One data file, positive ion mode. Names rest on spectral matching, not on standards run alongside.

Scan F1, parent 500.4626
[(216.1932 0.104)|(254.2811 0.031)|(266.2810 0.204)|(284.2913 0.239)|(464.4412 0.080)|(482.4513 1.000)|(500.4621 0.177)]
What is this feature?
Ion formula C30H62NO4+; adduct and structure open. Class: Sphingolipids. Estimated probability 1.00. RT = 753 s.
Peaks: m/z 216.1932 C12H26NO2+; m/z 266.2810 C18H36N+; m/z 284.2913 C18H38NO+; m/z 464.4412 C30H58NO2+ (loss of 2 H2O); m/z 482.4513 C30H60NO3+ (loss of H2O); m/z 500.4621 C30H62NO4+ precursor

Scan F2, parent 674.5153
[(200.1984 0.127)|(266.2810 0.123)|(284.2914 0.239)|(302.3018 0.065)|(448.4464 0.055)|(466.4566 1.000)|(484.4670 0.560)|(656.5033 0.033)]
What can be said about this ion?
Ion C37H72NO9+, likely [M+H]+ of C37H71NO9; structure open. Class: Sphingolipids. Estimated probability 0.95. RT = 764 s.
Peaks: m/z 200.1984 C12H26NO+; m/z 266.2810 C18H36N+; m/z 284.2914 C18H38NO+; m/z 302.3018 C18H40NO2+; m/z 448.4464 C30H58NO+; m/z 466.4566 C30H60NO2+; m/z 484.4670 C30H62NO3+

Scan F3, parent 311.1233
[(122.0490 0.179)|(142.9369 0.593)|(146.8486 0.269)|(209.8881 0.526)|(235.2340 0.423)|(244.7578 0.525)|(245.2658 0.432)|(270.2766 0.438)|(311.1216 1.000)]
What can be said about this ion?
Unassigned. RT = 760 s

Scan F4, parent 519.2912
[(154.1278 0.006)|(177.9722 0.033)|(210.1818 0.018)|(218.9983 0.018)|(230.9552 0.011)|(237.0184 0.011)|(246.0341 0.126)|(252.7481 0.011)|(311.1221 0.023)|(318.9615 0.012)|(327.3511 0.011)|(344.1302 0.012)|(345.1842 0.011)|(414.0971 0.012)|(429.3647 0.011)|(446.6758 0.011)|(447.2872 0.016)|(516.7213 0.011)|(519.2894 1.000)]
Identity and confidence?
No confident match or formula. RT = 739 s

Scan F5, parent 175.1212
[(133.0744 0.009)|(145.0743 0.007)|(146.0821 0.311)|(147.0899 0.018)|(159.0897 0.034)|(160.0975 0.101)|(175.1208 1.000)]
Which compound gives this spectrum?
Ion C11H15N2+, likely [M+H]+ of C11H14N2; structure open. Estimated probability 0.91. RT = 742 s.
Peaks: m/z 146.0821 C9H10N2+•; m/z 147.0899 C9H11N2+ (loss of C2H4); m/z 159.0897 C10H11N2+ (loss of CH4); m/z 160.0975 C10H12N2+•; m/z 175.1208 C11H15N2+ precursor
Chance of each structure: 0.19 6-methyl-2-propyl-1H-benzimidazole, CCCc1nc2ccc(C)cc2[nH]1 as [M+H]+; 0.03 1-ethyl-2,3-dimethylbenzimidazol-3-ium, CCn1c(C)[n+](C)c2ccccc21 as [M]+; 0.78 none of these

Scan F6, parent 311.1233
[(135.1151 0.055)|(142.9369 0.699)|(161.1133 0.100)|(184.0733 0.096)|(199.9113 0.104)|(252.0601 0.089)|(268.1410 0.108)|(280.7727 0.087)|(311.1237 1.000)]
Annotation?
Unknown. RT = 741 s

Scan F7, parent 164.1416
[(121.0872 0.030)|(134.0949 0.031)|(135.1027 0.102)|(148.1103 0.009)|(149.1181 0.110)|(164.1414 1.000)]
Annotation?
Ion C11H18N+, likely [M+H]+ of C11H17N; structure open. Estimated probability 0.94. RT = 766 s.
Peaks: m/z 121.0872 C8H11N+•; m/z 134.0949 C9H12N+ (loss of C2H6); m/z 135.1027 C9H13N+•; m/z 148.1103 C10H14N+ (loss of CH4); m/z 149.1181 C10H15N+•; m/z 164.1414 C11H18N+ precursor

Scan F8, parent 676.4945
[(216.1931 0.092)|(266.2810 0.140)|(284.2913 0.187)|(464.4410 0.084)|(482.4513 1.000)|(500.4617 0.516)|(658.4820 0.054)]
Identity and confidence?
Ion C36H70NO10+, likely [M+H]+ of C36H69NO10; structure open. Estimated probability 0.95. RT = 761 s.
Peaks: m/z 216.1931 C12H26NO2+; m/z 266.2810 C18H36N+; m/z 284.2913 C18H38NO+; m/z 464.4410 C30H58NO2+; m/z 482.4513 C30H60NO3+; m/z 500.4617 C30H62NO4+; m/z 658.4820 C36H68NO9+ (loss of H2O)
Chance of each structure for C36H69NO10 [M+H]+: 0.19 CCCCCCCCCCCCCCCC(O)C(COC1OC(C(=O)O)C(O)C(O)C1O)NC(=O)C(O)CCCCCCCCCC (in silico); 0.81 none of these

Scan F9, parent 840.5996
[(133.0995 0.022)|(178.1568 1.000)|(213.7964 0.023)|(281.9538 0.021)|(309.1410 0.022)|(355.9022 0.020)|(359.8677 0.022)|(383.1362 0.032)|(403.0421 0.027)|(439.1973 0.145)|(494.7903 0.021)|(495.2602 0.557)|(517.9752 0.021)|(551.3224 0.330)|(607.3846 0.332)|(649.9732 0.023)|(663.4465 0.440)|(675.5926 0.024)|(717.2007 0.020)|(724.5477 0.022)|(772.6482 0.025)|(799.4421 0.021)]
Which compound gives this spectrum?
No confident match or formula. RT = 795 s

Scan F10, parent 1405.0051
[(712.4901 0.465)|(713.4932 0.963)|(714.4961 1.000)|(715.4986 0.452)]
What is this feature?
Not annotated. RT = 753 s

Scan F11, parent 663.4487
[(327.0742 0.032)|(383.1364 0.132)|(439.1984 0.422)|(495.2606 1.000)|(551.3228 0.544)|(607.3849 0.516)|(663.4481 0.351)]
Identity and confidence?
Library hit: Tris(2,4-di-tert-butylphenyl)phosphate; C42H63O4P; [M+H]+; CC(C)(C)c1cc(C(C)(C)C)ccc1OP(=O)(Oc1ccc(C(C)(C)C)cc1C(C)(C)C)Oc1ccc(C(C)(C)C)cc1C(C)(C)C. (Organic phosphoric acids and derivatives). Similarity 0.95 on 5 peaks. RT = 790 s.
Peaks: m/z 383.1364 C22H24O4P+; m/z 439.1984 C26H32O4P+; m/z 495.2606 C30H40O4P+; m/z 551.3228 C34H48O4P+; m/z 663.4481 C42H64O4P+ precursor

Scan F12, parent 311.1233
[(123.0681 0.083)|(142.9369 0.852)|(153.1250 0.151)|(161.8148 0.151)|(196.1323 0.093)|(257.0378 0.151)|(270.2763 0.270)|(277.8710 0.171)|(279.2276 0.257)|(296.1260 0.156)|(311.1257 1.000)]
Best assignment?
Unassigned. RT = 748 s

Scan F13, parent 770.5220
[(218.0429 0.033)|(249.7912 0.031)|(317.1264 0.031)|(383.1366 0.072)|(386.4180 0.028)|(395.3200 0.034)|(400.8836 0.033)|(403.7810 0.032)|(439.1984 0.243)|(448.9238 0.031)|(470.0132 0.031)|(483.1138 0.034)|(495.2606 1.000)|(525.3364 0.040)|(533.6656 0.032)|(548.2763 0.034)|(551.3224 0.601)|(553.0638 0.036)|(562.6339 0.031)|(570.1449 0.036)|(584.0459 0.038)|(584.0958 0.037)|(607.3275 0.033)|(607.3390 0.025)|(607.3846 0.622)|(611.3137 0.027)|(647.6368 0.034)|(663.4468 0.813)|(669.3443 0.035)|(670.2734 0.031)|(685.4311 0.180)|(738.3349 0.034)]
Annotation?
Not annotated. RT = 793 s

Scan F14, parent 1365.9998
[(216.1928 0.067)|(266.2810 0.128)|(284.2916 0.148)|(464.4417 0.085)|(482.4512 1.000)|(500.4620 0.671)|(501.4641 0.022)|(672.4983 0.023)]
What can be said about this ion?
Not annotated. RT = 757 s

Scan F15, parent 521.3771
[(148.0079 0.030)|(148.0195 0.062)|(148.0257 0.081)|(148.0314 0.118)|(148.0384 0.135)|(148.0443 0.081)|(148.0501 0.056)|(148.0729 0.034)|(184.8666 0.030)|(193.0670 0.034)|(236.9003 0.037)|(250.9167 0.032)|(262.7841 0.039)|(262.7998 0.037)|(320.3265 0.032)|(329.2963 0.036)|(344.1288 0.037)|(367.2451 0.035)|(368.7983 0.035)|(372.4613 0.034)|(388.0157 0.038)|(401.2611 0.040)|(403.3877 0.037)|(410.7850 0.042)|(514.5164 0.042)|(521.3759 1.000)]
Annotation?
Not annotated. RT = 739 s

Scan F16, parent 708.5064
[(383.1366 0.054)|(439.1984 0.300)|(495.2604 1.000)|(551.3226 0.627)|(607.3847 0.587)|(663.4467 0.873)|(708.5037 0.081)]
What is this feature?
No annotation. RT = 790 s

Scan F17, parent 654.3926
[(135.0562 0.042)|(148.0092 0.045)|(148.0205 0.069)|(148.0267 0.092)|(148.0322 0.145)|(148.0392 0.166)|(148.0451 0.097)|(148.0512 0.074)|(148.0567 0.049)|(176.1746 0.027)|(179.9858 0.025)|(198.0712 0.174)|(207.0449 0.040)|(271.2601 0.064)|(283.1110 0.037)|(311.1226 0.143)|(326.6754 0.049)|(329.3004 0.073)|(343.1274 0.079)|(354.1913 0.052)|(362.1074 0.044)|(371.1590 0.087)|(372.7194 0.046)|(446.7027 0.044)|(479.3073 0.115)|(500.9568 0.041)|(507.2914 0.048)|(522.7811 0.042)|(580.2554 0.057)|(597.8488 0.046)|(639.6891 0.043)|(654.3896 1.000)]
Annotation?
Not annotated. RT = 743 s

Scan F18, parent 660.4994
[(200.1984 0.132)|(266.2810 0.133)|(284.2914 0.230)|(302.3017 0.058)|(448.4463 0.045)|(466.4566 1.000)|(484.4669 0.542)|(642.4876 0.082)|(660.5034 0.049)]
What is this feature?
Ion C36H70NO9+, likely [M+H]+ of C36H69NO9; structure open. Class: Sphingolipids. Estimated probability 0.98. RT = 756 s.
Peaks: m/z 200.1984 C12H26NO+; m/z 266.2810 C18H36N+; m/z 284.2914 C18H38NO+; m/z 302.3017 C18H40NO2+; m/z 448.4463 C30H58NO+; m/z 466.4566 C30H60NO2+; m/z 484.4669 C30H62NO3+; m/z 642.4876 C36H68NO8+ (loss of H2O); m/z 660.5034 C36H70NO9+ precursor
Chance of each structure for C36H69NO9 [M+H]+: 0.20 CCCCCCCCCCCCCCCC(O)C(COC1OC(C(=O)O)C(O)C(O)C1O)NC(=O)CCCCCCCCCCC (in silico); 0.80 none of these

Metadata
Instrument: Orbitrap Fusion
Preparation in this study: Positive mode LC-MS/MS on an Orbitrap Fusion; MS2 acquisition.
Run details: method: positive mode, MS2, Orbitrap Fusion
Title: DOM Interlab-LCMS 2021 - lab20
